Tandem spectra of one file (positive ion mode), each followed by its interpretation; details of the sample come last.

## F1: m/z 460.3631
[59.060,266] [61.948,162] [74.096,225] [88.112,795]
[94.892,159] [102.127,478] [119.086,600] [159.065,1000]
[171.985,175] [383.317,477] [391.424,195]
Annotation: Composition C25H50NO6+; not identified further. Retention time: 19.2 min. Collision energy 30.
Peak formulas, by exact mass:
- 119.086 C9H11+
- 159.065 C7H11O4+

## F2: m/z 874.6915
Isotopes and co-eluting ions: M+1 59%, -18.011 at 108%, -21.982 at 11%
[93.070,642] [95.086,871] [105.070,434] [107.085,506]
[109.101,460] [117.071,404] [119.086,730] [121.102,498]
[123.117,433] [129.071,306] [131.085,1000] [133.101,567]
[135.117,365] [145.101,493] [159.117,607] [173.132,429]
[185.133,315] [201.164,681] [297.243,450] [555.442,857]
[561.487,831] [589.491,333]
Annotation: Composition C56H92NO6+; not identified further. Likely class: Glycerolipids. Retention time: 19.2 min. Collision energy 30.
Peak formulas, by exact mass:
- 93.070 C7H9+
- 95.086 C7H11+
- 105.070 C8H9+
- 107.085 C8H11+
- 109.101 C8H13+
- 117.071 C9H9+
- 119.086 C9H11+
- 121.102 C9H13+
- 123.117 C9H15+
- 129.071 C10H9+
- 131.085 C10H11+
- 133.101 C10H13+
- 135.117 C10H15+
- 145.101 C11H13+
- 159.117 C12H15+
- 173.132 C13H17+
- 185.133 C14H17+
- 201.164 C15H21+
- 297.243 C18H33O3+
- 555.442 C39H57NO+•
- 561.487 C36H65O4+

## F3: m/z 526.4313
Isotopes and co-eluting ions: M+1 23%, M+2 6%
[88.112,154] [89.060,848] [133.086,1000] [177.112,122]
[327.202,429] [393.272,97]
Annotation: Ion C27H60NO8+, likely [M+NH4]+ of C27H56O8; structure open. Likely class: Organooxygen compounds. Retention time: 19.3 min. Collision energy 30.
Chance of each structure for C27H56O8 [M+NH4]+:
- 0.19 CCCCCCCCCCCCCOCCOCCOCCOCCOCCOCCOCCO
- 0.10 CCCCCCCCCCCC(C)OCCOCCOCCOCCOCCOCCOCCO (in silico)
- 0.71 none of these

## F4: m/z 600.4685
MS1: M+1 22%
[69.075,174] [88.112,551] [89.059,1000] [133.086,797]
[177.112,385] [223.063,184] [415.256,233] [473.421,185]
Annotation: Composition C30H66NO10+; not identified further. Likely class: Organooxygen compounds. Retention time: 19.3 min. Collision energy 30.
Peak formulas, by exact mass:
- 89.059 C4H9O2+
- 133.086 C6H13O3+
- 177.112 C8H17O4+

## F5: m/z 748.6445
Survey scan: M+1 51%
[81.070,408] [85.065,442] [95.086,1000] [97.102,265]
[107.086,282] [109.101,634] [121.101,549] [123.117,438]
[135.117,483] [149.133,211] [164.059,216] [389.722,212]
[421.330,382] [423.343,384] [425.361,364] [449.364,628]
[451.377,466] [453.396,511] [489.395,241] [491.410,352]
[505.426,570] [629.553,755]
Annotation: Composition C46H86NO6+; not identified further. Likely class: Glycerolipids. Retention time: 19.2 min. Collision energy 30.
Peak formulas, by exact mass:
- 81.070 C6H9+
- 85.065 C5H9O+
- 95.086 C7H11+
- 97.102 C7H13+
- 107.086 C8H11+
- 109.101 C8H13+
- 121.101 C9H13+
- 123.117 C9H15+
- 135.117 C10H15+
- 149.133 C11H17+
- 421.330 C26H45O4+
- 425.361 C26H49O4+
- 451.377 C28H51O4+
- 629.553 C44H71NO+•

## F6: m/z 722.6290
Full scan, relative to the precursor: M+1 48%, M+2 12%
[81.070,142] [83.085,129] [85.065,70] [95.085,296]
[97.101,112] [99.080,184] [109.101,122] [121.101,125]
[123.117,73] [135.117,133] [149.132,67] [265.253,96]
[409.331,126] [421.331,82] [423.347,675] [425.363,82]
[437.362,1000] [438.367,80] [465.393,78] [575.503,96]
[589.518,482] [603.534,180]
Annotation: triacylglycerol; TG 41:2; C44H80O6; [M+NH4]+. Retention time: 19.2 min. Collision energy 30.
Peak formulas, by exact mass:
- 81.070 C6H9+
- 83.085 C6H11+
- 85.065 C5H9O+
- 95.085 C7H11+
- 97.101 C7H13+
- 99.080 C6H11O+
- 109.101 C8H13+
- 121.101 C9H13+
- 123.117 C9H15+
- 135.117 C10H15+
- 149.132 C11H17+
- 265.253 C18H33O+
- 409.331 C25H45O4+
- 421.331 C26H45O4+
- 423.347 C26H47O4+
- 425.363 C26H49O4+
- 437.362 C27H49O4+
- 465.393 C29H53O4+
- 575.503 C37H67O4+
- 589.518 C38H69O4+
- 603.534 C39H71O4+

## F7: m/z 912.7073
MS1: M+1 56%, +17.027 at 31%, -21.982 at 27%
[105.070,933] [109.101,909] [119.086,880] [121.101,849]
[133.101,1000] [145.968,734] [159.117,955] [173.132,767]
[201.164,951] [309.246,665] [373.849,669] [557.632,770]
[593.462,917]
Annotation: Ion C59H94NO6+, likely [M+NH4]+ of C59H90O6; structure open. Likely class: Glycerolipids. Retention time: 19.2 min. Collision energy 30.
Peak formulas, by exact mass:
- 105.070 C8H9+
- 109.101 C8H13+
- 119.086 C9H11+
- 121.101 C9H13+
- 133.101 C10H13+
- 159.117 C12H15+
- 173.132 C13H17+
- 201.164 C15H21+

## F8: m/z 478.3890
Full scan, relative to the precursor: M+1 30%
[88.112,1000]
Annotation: Composition C29H52NO4+; not identified further. Retention time: 19.2 min. Collision energy 30.
Peak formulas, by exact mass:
- 88.112 C5H14N+

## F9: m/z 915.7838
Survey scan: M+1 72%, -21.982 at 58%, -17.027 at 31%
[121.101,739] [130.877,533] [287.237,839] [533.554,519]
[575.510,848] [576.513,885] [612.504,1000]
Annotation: No confident match or formula. Retention time: 19.2 min. Collision energy 30.

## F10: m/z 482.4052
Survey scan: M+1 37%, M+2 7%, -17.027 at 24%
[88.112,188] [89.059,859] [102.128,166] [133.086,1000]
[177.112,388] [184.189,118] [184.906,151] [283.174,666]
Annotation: Ion C25H56NO7+, likely [M+NH4]+ of C25H52O7; structure open. Likely class: Organooxygen compounds. Retention time: 19.3 min. Collision energy 30.
Peak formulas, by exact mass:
- 283.174 C12H27O7+
Chance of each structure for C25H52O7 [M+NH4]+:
- 0.28 CCCCCCCCCCCCCOCCOCCOCCOCCOCCOCCO
- 0.06 CCCCCCCCCCCC(C)OCCOCCOCCOCCOCCOCCO (in silico)
- 0.66 none of these

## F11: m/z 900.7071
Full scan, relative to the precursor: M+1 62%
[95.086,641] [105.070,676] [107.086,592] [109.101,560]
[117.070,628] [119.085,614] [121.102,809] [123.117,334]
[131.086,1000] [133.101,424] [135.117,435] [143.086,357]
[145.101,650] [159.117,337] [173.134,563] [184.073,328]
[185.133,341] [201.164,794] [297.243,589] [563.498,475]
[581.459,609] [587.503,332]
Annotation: Level 4: C58H94NO6+. Retention time: 19.2 min. Collision energy 30.
Peak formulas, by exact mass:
- 95.086 C7H11+
- 105.070 C8H9+
- 107.086 C8H11+
- 109.101 C8H13+
- 117.070 C9H9+
- 119.085 C9H11+
- 121.102 C9H13+
- 123.117 C9H15+
- 131.086 C10H11+
- 133.101 C10H13+
- 135.117 C10H15+
- 143.086 C11H11+
- 145.101 C11H13+
- 159.117 C12H15+
- 184.073 C9H12O4+•
- 201.164 C15H21+
- 581.459 C41H59NO+•
- 587.503 C38H67O4+

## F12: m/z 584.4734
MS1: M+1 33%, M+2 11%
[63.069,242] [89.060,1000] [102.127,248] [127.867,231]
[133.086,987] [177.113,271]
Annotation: Composition C30H66NO9+; not identified further. Likely class: Organooxygen compounds. Retention time: 19.2 min. Collision energy 30.
Peak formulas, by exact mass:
- 89.060 C4H9O2+
- 133.086 C6H13O3+
- 177.113 C8H17O4+

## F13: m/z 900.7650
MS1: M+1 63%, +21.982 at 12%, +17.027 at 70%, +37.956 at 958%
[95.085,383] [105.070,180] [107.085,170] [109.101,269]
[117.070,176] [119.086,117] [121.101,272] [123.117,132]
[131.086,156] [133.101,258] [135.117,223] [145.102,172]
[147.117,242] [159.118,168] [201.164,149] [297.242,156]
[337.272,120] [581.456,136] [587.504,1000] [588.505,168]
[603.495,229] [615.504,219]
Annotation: Composition C56H102NO7+; not identified further. Likely class: Glycerolipids. Retention time: 19.3 min. Collision energy 30.
Peak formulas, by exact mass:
- 95.085 C7H11+
- 105.070 C8H9+
- 107.085 C8H11+
- 109.101 C8H13+
- 117.070 C9H9+
- 119.086 C9H11+
- 121.101 C9H13+
- 123.117 C9H15+
- 131.086 C10H11+
- 133.101 C10H13+
- 135.117 C10H15+
- 147.117 C11H15+
- 159.118 C12H15+
- 201.164 C15H21+
- 297.242 C18H33O3+
- 337.272 C21H37O3+
- 587.504 C38H67O4+

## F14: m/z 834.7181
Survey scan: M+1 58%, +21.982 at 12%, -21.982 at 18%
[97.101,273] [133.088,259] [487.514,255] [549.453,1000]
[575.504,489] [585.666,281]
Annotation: No confident match or formula. Retention time: 19.2 min. Collision energy 30.

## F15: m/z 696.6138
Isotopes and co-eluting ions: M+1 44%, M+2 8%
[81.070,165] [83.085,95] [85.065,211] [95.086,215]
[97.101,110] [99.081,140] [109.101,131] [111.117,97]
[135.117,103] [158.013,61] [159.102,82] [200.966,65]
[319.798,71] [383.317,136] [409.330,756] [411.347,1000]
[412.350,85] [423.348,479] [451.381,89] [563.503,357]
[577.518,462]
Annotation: Lipid: TG 39:1 (C42H78O6, [M+NH4]+). Sum composition; the individual chains are not resolved. Retention time: 19.3 min. Collision energy 30.
Peak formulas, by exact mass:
- 81.070 C6H9+
- 83.085 C6H11+
- 85.065 C5H9O+
- 95.086 C7H11+
- 97.101 C7H13+
- 99.081 C6H11O+
- 109.101 C8H13+
- 111.117 C8H15+
- 135.117 C10H15+
- 159.102 C8H15O3+
- 409.330 C25H45O4+
- 411.347 C25H47O4+
- 563.503 C36H67O4+
- 577.518 C37H69O4+

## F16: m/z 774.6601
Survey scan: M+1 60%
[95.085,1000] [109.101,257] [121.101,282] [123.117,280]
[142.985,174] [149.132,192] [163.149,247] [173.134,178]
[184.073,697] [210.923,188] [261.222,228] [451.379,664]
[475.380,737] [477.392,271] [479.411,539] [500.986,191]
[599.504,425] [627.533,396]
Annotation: triacylglycerol; TG 45:4; C48H84O6; [M+NH4]+. Retention time: 19.2 min. Collision energy 30.
Peak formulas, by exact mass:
- 95.085 C7H11+
- 109.101 C8H13+
- 121.101 C9H13+
- 123.117 C9H15+
- 142.985 C4HNO5+•
- 149.132 C11H17+
- 477.392 C30H53O4+
- 599.504 C39H67O4+
- 627.533 C41H71O4+

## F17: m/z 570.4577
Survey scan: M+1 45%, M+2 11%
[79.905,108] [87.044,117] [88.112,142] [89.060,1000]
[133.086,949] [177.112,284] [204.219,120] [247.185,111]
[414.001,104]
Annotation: Ion C29H64NO9+, likely [M+NH4]+ of C29H60O9; structure open. Likely class: Organooxygen compounds. Retention time: 19.2 min. Collision energy 30.
Peak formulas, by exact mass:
- 87.044 C4H7O2+
- 89.060 C4H9O2+
- 133.086 C6H13O3+
- 177.112 C8H17O4+
Chance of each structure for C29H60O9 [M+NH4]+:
- 0.26 CCCCCCCCCCCC(C)OCCOCCOCCOCCOCCOCCOCCOCCO
- 0.14 CCCCCCCCCCCCCOCCOCCOCCOCCOCCOCCOCCOCCO
- 0.04 CCCCCCCCCCC(CC)OCCOCCOCCOCCOCCOCCOCCOCCO (in silico)
- 0.03 CCCCCCC(CCCCCC)OCCOCCOCCOCCOCCOCCOCCOCCO (in silico)
- 0.53 none of these

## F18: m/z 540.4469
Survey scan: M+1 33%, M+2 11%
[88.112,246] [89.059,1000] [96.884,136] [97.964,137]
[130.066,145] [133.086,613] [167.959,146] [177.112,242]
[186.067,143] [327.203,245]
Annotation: Composition C28H62NO8+; not identified further. Likely class: Organooxygen compounds. Retention time: 19.2 min. Collision energy 30.

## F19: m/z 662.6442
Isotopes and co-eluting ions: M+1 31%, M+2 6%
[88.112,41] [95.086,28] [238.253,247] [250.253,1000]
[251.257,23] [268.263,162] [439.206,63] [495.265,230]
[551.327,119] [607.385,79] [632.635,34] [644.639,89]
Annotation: Ion C43H84NO3+, likely [M+H]+ of C43H83NO3; structure open. Likely class: Sphingolipids. Retention time: 19.2 min. Collision energy 30.
Peak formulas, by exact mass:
- 88.112 C5H14N+
- 238.253 C16H32N+
- 250.253 C17H32N+
- 268.263 C17H34NO+

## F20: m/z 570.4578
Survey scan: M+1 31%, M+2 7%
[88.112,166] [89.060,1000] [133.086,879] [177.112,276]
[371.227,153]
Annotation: Ion C29H64NO9+, likely [M+NH4]+ of C29H60O9; structure open. Likely class: Organooxygen compounds. Retention time: 19.3 min. Collision energy 30.
Peak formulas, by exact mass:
- 89.060 C4H9O2+
- 133.086 C6H13O3+
- 177.112 C8H17O4+
- 371.227 C16H35O9+
Chance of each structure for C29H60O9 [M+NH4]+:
- 0.26 CCCCCCCCCCCC(C)OCCOCCOCCOCCOCCOCCOCCOCCO
- 0.14 CCCCCCCCCCCCCOCCOCCOCCOCCOCCOCCOCCOCCO
- 0.04 CCCCCCCCCCC(CC)OCCOCCOCCOCCOCCOCCOCCOCCO (in silico)
- 0.03 CCCCCCC(CCCCCC)OCCOCCOCCOCCOCCOCCOCCOCCO (in silico)
- 0.53 none of these

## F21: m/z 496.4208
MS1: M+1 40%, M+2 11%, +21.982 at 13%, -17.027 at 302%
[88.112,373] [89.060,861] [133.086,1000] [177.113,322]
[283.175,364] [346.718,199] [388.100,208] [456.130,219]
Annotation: Composition C26H58NO7+; not identified further. Retention time: 19.2 min. Collision energy 30.
Peak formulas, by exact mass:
- 283.175 C12H27O7+

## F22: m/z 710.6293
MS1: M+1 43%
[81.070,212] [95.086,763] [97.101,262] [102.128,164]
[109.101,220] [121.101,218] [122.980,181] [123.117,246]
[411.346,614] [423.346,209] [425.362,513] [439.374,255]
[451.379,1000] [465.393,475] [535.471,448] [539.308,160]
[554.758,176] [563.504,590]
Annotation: Composition C43H84NO6+; not identified further. Likely class: Glycerolipids. Retention time: 19.3 min. Collision energy 30.
Peak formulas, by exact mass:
- 81.070 C6H9+
- 95.086 C7H11+
- 97.101 C7H13+
- 109.101 C8H13+
- 121.101 C9H13+
- 123.117 C9H15+
- 411.346 C25H47O4+
- 423.346 C26H47O4+
- 425.362 C26H49O4+
- 451.379 C28H51O4+
- 465.393 C29H53O4+
- 535.471 C34H63O4+
- 563.504 C36H67O4+

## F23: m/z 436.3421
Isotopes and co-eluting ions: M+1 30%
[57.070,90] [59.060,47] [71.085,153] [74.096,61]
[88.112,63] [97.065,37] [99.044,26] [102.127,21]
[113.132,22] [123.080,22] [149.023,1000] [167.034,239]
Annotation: Ion C26H46NO4+, likely [M+NH4]+ of C26H42O4; structure open. Likely class: Benzene and substituted derivatives. Retention time: 19.2 min. Collision energy 30.
Peak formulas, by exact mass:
- 57.070 C4H9+
- 71.085 C5H11+
- 149.023 C8H5O3+
- 167.034 C8H7O4+

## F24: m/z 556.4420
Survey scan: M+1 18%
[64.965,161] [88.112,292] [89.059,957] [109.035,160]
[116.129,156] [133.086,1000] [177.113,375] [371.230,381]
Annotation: Composition C28H62NO9+; not identified further. Likely class: Organooxygen compounds. Retention time: 19.2 min. Collision energy 30.
Peak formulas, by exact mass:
- 89.059 C4H9O2+
- 133.086 C6H13O3+

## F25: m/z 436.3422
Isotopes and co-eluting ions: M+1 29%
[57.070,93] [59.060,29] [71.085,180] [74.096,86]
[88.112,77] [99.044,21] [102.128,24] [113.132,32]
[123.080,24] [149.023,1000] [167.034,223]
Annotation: Ion C26H46NO4+, likely [M+NH4]+ of C26H42O4; structure open. Likely class: Benzene and substituted derivatives. Retention time: 19.3 min. Collision energy 30.
Peak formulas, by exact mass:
- 57.070 C4H9+
- 71.085 C5H11+
- 149.023 C8H5O3+
- 167.034 C8H7O4+

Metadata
Organism or sample type: Caenorhabditis elegans
Instrument: Thermo Orbitrap ID-X Tribrid
Material: whole worms (day 1 adults)
Genotype: wild type
Time: day 1 adult
Medium: NGM plates with OP50, 51 mM NaCl
Method: positive mode lipidomics, C18
Sample: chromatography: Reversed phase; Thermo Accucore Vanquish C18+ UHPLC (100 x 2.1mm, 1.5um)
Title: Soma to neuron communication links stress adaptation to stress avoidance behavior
